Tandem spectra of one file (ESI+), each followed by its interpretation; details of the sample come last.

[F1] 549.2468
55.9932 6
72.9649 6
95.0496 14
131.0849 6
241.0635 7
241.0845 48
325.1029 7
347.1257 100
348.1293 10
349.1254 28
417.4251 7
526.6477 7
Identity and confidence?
Not annotated. Collision energy 27.5.

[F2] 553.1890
58.9603 1
103.0548 3 C8H7+
105.0713 1
111.0440 1
131.0491 11 C9H7O+
137.0600 1 C8H9O2+
153.0546 1 C8H9O3+
163.0391 1 C9H7O3+
163.0751 7 C10H11O2+
171.0056 1
177.0544 1 C10H9O3+
190.0587 1
203.0514 1
215.1477 1
245.0637 3 C8H14NaO7+
287.1255 2 C15H20NaO4+
289.0529 7 C9H14NaO9+
305.1365 2 C15H22NaO5+
467.1894 4 C21H32NaO10+
481.2030 1
509.1992 17 C23H34NaO11+
510.2041 1
553.1887 100 C24H34NaO13+ (precursor)
What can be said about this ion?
Ion C24H34NaO13+, likely [M+Na]+ of C24H34O13; structure open. (p = 0.99). Collision energy 27.5.

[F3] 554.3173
55.0550 22 C4H7+
67.0550 24 C5H7+
69.0344 22 C4H5O+
69.0706 38 C5H9+
81.0341 16 C5H5O+
81.0704 41 C6H9+
83.0863 31 C6H11+
85.0289 53 C4H5O2+
87.0083 26 C3H3O3+
91.0548 12 C7H7+
93.0703 22 C7H9+
95.0860 41 C7H11+
97.0290 18 C5H5O2+
97.1017 31 C7H13+
105.0187 13 C3H5O4+
109.0289 20 C6H5O2+
109.1017 19 C8H13+
111.1175 14 C8H15+
119.0861 12 C9H11+
121.1012 24 C9H13+
127.0390 43 C6H7O3+
135.1171 19 C10H15+
163.0390 15 C9H7O3+
217.1954 33 C16H25+
231.0503 16 C9H11O7+
235.2053 47 C16H27O+
253.2162 100 C16H29O2+
271.2267 68 C16H31O3+
Best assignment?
Ion C25H48NO12+, likely [M+NH4]+ of C25H44O12; structure open. (p = 0.99). Collision energy 27.5.

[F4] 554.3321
55.0551 14 C4H7+
67.0549 6 C5H7+
69.0705 6 C5H9+
69.9312 5
81.0704 8 C6H9+
83.0497 34 C5H7O+
91.0545 13 C7H7+
93.0702 5 C7H9+
95.0860 6 C7H11+
105.0702 19 C8H9+
107.0859 6 C8H11+
117.0701 8 C9H9+
119.0856 12 C9H11+
128.0620 23 C10H8+•
129.0700 13 C10H9+
131.0856 14 C10H11+
142.0779 17 C11H10+•
143.0854 100 C11H11+
145.1009 16 C11H13+
155.0860 5 C12H11+
157.1011 42 C12H13+
159.1166 17 C12H15+
161.0961 16 C11H13O+
171.1166 5 C13H15+
183.1014 5 C10H15O3+
199.1478 87 C15H19+
201.1635 9 C15H21+
217.1588 21 C15H21O+
Best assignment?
Ion C29H48NO9+, likely [M+NH4]+ of C29H44O9; structure open. (p = 0.99). Collision energy 27.5.

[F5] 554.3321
81.0705 11 C6H9+
91.0547 20 C7H7+
93.0704 21 C7H9+
95.0496 100 C6H7O+
105.0702 48 C8H9+
107.0858 23 C8H11+
109.0652 12 C7H9O+
117.0701 18 C9H9+
119.0859 28 C9H11+
121.0649 11 C8H9O+
121.1014 16 C9H13+
131.0854 25 C10H11+
133.0648 32 C9H9O+
133.1013 18 C10H13+
135.0801 11 C9H11O+
143.0857 15 C11H11+
145.1012 96 C11H13+
147.1167 11 C11H15+
149.0964 12 C10H13O+
157.1013 12 C12H13+
163.1120 13 C11H15O+
173.0962 35 C12H13O+
185.1319 15 C14H17+
191.1064 42 C12H15O2+
203.1429 20 C14H19O+
213.1272 13 C15H17O+
231.1380 42 C15H19O2+
249.1488 23 C15H21O3+
Best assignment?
Ion C29H48NO9+, likely [M+NH4]+ of C29H44O9; structure open. (p = 0.98). Collision energy 27.5.

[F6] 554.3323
55.0551 10 C4H7+
69.0704 3
79.0548 5 C6H7+
81.0704 5 C6H9+
83.0498 21 C5H7O+
91.0548 9 C7H7+
93.0702 7 C7H9+
101.0602 4 C5H9O2+
104.1072 5
105.0702 16 C8H9+
107.0859 7 C8H11+
117.0701 7 C9H9+
119.0855 11 C9H11+
128.0621 10 C10H8+•
129.0700 16 C10H9+
131.0858 9 C10H11+
141.0701 3
142.0780 13 C11H10+•
143.0855 31 C11H11+
145.1011 8 C11H13+
156.0933 4
157.1012 40 C12H13+
159.1165 10 C12H15+
171.1170 13 C13H15+
184.1243 4
199.1481 100 C15H19+
217.1592 9 C15H21O+
259.1693 17 C17H23O2+
Best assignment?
Ion C29H48NO9+, likely [M+NH4]+ of C29H44O9; structure open. (p = 0.99). Collision energy 27.5.

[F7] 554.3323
79.0548 14 C6H7+
81.0704 13 C6H9+
91.0547 41 C7H7+
93.0704 15 C7H9+
95.0496 22 C6H7O+
105.0702 63 C8H9+
117.0701 64 C9H9+
119.0857 21 C9H11+
128.0621 19 C10H8+•
129.0699 47 C10H9+
130.0781 11 C10H10+•
131.0856 52 C10H11+
133.1013 23 C10H13+
142.0776 16 C11H10+•
143.0855 49 C11H11+
145.1012 65 C11H13+
155.0854 22 C12H11+
157.1010 27 C12H13+
159.1168 12 C12H15+
161.0960 14 C11H13O+
171.1169 19 C13H15+
173.0961 100 C12H13O+
175.1118 14 C12H15O+
185.1324 28 C14H17+
191.1068 16 C12H15O2+
203.1429 15 C14H19O+
213.1273 20 C15H17O+
231.1378 42 C15H19O2+
Annotation?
Ion C29H48NO9+, likely [M+NH4]+ of C29H44O9; structure open. (p = 0.98). Collision energy 27.5.

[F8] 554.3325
79.0548 11 C6H7+
81.0706 13 C6H9+
91.0547 37 C7H7+
93.0704 15 C7H9+
95.0496 17 C6H7O+
105.0702 55 C8H9+
117.0700 51 C9H9+
119.0856 19 C9H11+
128.0621 15 C10H8+•
129.0699 37 C10H9+
131.0856 43 C10H11+
133.1012 20 C10H13+
142.0776 13 C11H10+•
143.0855 38 C11H11+
145.1011 65 C11H13+
147.0805 10 C10H11O+
155.0854 16 C12H11+
157.1011 25 C12H13+
159.1167 13 C12H15+
161.0961 12 C11H13O+
171.1168 12 C13H15+
173.0960 100 C12H13O+
175.1118 13 C12H15O+
185.1324 25 C14H17+
191.1064 18 C12H15O2+
203.1431 19 C14H19O+
213.1271 19 C15H17O+
231.1377 29 C15H19O2+
Which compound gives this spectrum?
Ion C29H48NO9+, likely [M+NH4]+ of C29H44O9; structure open. (p = 0.98). Collision energy 27.5.

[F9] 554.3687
55.0550 13 C4H7+
57.0707 3
67.0551 11 C5H7+
69.0705 6 C5H9+
74.0971 7
79.0549 9 C6H7+
81.0704 23 C6H9+
83.0497 21 C5H7O+
83.0863 3
91.0548 15 C7H7+
93.0705 11 C7H9+
95.0860 27 C7H11+
105.0702 55 C8H9+
107.0858 22 C8H11+
109.1014 25 C8H13+
119.0857 43 C9H11+
121.1011 11 C9H13+
123.1171 7 C9H15+
131.0857 4 C10H11+
133.1012 26 C10H13+
145.1014 5 C11H13+
147.1167 94 C11H15+
161.1325 16 C12H17+
163.1482 5 C12H19+
203.1793 100 C15H23+
204.1831 3
221.1906 4
321.1317 4
What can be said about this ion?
Ion C30H52NO8+, likely [M+NH4]+ of C30H48O8; structure open. Likely class: Prenol lipids. (p = 0.99). Collision energy 27.5.

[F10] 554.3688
55.0550 11 C4H7+
57.0706 5 C4H9+
67.0549 10 C5H7+
69.0707 7 C5H9+
79.0548 7 C6H7+
81.0705 17 C6H9+
83.0497 26 C5H7O+
83.0864 5 C6H11+
91.0548 10 C7H7+
93.0703 17 C7H9+
95.0861 30 C7H11+
105.0702 52 C8H9+
107.0858 21 C8H11+
109.1016 19 C8H13+
119.0857 33 C9H11+
121.1013 12 C9H13+
123.1167 8 C9H15+
131.0856 4 C10H11+
133.1011 26 C10H13+
135.1169 5 C10H15+
145.1014 4 C11H13+
147.1167 90 C11H15+
161.1321 17 C12H17+
163.1479 5 C12H19+
203.1793 100 C15H23+
204.1817 4
350.7754 4
Identity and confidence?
Ion C30H52NO8+, likely [M+NH4]+ of C30H48O8; structure open. Likely class: Prenol lipids. (p = 0.99). Collision energy 27.5.

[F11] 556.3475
55.0551 10 C4H7+
67.0550 4 C5H7+
69.0707 6 C5H9+
79.0549 5 C6H7+
81.0705 9 C6H9+
83.0497 25 C5H7O+
85.0654 3
91.0547 13 C7H7+
93.0704 10 C7H9+
95.0860 8 C7H11+
105.0702 26 C8H9+
107.0858 13 C8H11+
109.1014 5 C8H13+
117.0701 20 C9H9+
119.0857 16 C9H11+
121.1013 6 C9H13+
130.0777 6
131.0856 18 C10H11+
133.1011 9 C10H13+
143.0851 3
144.0929 3
145.1011 82 C11H13+
159.1168 30 C12H15+
161.1323 12 C12H17+
173.1324 6 C13H17+
183.1013 3
201.1636 100 C15H21+
219.1743 6 C15H23O+
Which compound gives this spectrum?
Ion C29H50NO9+, likely [M+NH4]+ of C29H46O9; structure open. (p = 1.00). Collision energy 27.5.

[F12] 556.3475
55.0551 9 C4H7+
67.0550 5 C5H7+
69.0706 4
79.0548 6 C6H7+
81.0704 9 C6H9+
83.0497 19 C5H7O+
91.0547 10 C7H7+
93.0704 12 C7H9+
95.0859 13 C7H11+
105.0702 23 C8H9+
107.0858 16 C8H11+
109.1014 5 C8H13+
117.0699 12 C9H9+
119.0856 17 C9H11+
121.1012 7 C9H13+
130.0776 4
131.0855 25 C10H11+
133.1012 8 C10H13+
144.0931 5
145.1010 59 C11H13+
147.1166 4
157.1010 3
159.1167 56 C12H15+
161.1324 11 C12H17+
173.1325 9 C13H17+
201.1635 100 C15H21+
219.1740 5 C15H23O+
261.1845 9 C17H25O2+
Identity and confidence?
Ion C29H50NO9+, likely [M+NH4]+ of C29H46O9; structure open. (p = 1.00). Collision energy 27.5.

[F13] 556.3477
55.0550 6 C4H7+
67.0551 5 C5H7+
69.0706 5 C5H9+
79.0548 5 C6H7+
81.0705 7 C6H9+
83.0498 15 C5H7O+
89.0601 6 C4H9O2+
91.0547 9 C7H7+
93.0704 8 C7H9+
95.0860 7 C7H11+
105.0702 17 C8H9+
107.0859 9 C8H11+
109.1015 4
117.0701 14 C9H9+
119.0856 9 C9H11+
121.1011 5 C9H13+
130.0779 5
131.0855 14 C10H11+
133.0862 4
133.1012 5 C10H13+
143.0857 4
145.1011 50 C11H13+
159.1168 17 C12H15+
163.1118 3
173.1322 4
201.1636 100 C15H21+
202.1666 3
219.1743 9 C15H23O+
Best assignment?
Ion C29H50NO9+, likely [M+NH4]+ of C29H46O9; structure open. (p = 1.00). Collision energy 27.5.

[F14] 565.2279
187.0752 3
203.1065 8 C13H15O2+
215.1064 3
271.1688 2
272.1767 4
317.1744 100 C19H25O4+
318.1776 4
Identity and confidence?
Ion C28H37O12+, likely [M+H]+ of C28H36O12; structure open. (p = 0.80). Collision energy 27.5.

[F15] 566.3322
67.0550 9 C5H7+
74.0971 25
79.0549 19 C6H7+
81.0705 24 C6H9+
91.0547 31 C7H7+
93.0704 25 C7H9+
95.0495 18 C6H7O+
95.0859 13 C7H11+
99.0444 17 C5H7O2+
105.0702 100 C8H9+
107.0858 31 C8H11+
109.0652 11 C7H9O+
117.0701 13 C9H9+
119.0857 46 C9H11+
121.1015 23 C9H13+
129.0700 9 C10H9+
131.0855 46 C10H11+
133.1011 32 C10H13+
135.0803 12 C9H11O+
142.0776 30 C11H10+•
145.1012 39 C11H13+
147.1167 47 C11H15+
157.1012 59 C12H13+
159.1168 13 C12H15+
175.1117 58 C12H15O+
187.1480 12 C14H19+
197.1320 10 C15H17+
215.1431 19 C15H19O+
What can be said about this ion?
Composition C30H48NO9+; not identified further. (p = 0.97). Collision energy 27.5.

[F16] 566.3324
55.0551 23 C4H7+
67.0551 20 C5H7+
79.0550 21 C6H7+
81.0705 31 C6H9+
83.0498 24 C5H7O+
91.0547 31 C7H7+
93.0703 31 C7H9+
95.0496 74 C6H7O+
95.0860 28 C7H11+
105.0702 100 C8H9+
107.0857 35 C8H11+
109.0650 16 C7H9O+
117.0701 18 C9H9+
119.0857 56 C9H11+
131.0856 41 C10H11+
133.1012 28 C10H13+
142.0773 26 C11H10+•
145.1013 48 C11H13+
147.1167 62 C11H15+
157.1012 50 C12H13+
159.1166 37 C12H15+
161.0959 23 C11H13O+
175.1117 92 C12H15O+
187.1481 32 C14H19+
189.1274 65 C13H17O+
193.1225 32 C12H17O2+
215.1431 44 C15H19O+
233.1533 46 C15H21O2+
Best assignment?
Ion C30H48NO9+, likely [M+NH4]+ of C30H44O9; structure open. (p = 0.95). Collision energy 27.5.

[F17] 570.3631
55.0550 8 C4H7+
57.0706 3
67.0551 5 C5H7+
69.0705 6 C5H9+
79.0548 5 C6H7+
81.0705 9 C6H9+
83.0497 21 C5H7O+
85.0654 4
89.0604 3
91.0547 11 C7H7+
93.0703 9 C7H9+
95.0860 9 C7H11+
105.0702 21 C8H9+
107.0858 12 C8H11+
109.1015 4
117.0701 15 C9H9+
119.0857 14 C9H11+
121.1013 7 C9H13+
130.0779 5
131.0855 19 C10H11+
133.1011 7 C10H13+
143.0855 4
145.1010 75 C11H13+
159.1167 27 C12H15+
161.1325 10 C12H17+
173.1329 5 C13H17+
201.1635 100 C15H21+
219.1741 7 C15H23O+
Annotation?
Ion C30H52NO9+, likely [M+NH4]+ of C30H48O9; structure open. (p = 0.98). Collision energy 27.5.

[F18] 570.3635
55.0551 9 C4H7+
57.0707 6 C4H9+
67.0549 7 C5H7+
69.0706 7 C5H9+
71.0862 3
79.0549 6 C6H7+
81.0704 13 C6H9+
83.0497 27 C5H7O+
85.0654 4
89.0602 7 C4H9O2+
91.0547 13 C7H7+
93.0703 10 C7H9+
95.0860 10 C7H11+
105.0702 27 C8H9+
107.0858 14 C8H11+
109.1015 6 C8H13+
117.0701 22 C9H9+
119.0856 17 C9H11+
121.1011 7 C9H13+
130.0777 6
131.0855 21 C10H11+
133.1013 9 C10H13+
145.1011 92 C11H13+
159.1168 35 C12H15+
161.1323 14 C12H17+
173.1326 5 C13H17+
201.1636 100 C15H21+
219.1745 7 C15H23O+
What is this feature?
Ion C30H52NO9+, likely [M+NH4]+ of C30H48O9; structure open. (p = 0.98). Collision energy 27.5.

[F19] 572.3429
55.0551 30 C4H7+
69.0706 12 C5H9+
81.0705 13 C6H9+
83.0498 100 C5H7O+
91.0547 31 C7H7+
93.0703 15 C7H9+
95.0861 13 C7H11+
105.0703 44 C8H9+
107.0858 17 C8H11+
117.0703 16 C9H9+
119.0858 31 C9H11+
129.0699 26 C10H9+
131.0854 26 C10H11+
133.1014 19 C10H13+
142.0779 21 C11H10+•
143.0703 11 C7H11O3+
143.0854 22 C11H11+
145.1009 13 C11H13+
147.1170 19 C11H15+
157.1012 80 C12H13+
159.1168 23 C12H15+
161.0958 13 C11H13O+
173.1326 14 C13H17+
175.1120 38 C12H15O+
183.1018 11 C10H15O3+
189.1634 29 C14H21+
199.1479 47 C15H19+
217.1586 93 C15H21O+
Which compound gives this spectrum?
Ion C29H50NO10+, likely [M+NH4]+ of C29H46O10; structure open. (p = 0.99). Collision energy 27.5.

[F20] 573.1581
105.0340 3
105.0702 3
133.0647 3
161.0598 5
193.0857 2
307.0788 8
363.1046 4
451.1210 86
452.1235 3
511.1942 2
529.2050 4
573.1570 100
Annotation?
Unassigned. Collision energy 27.5.
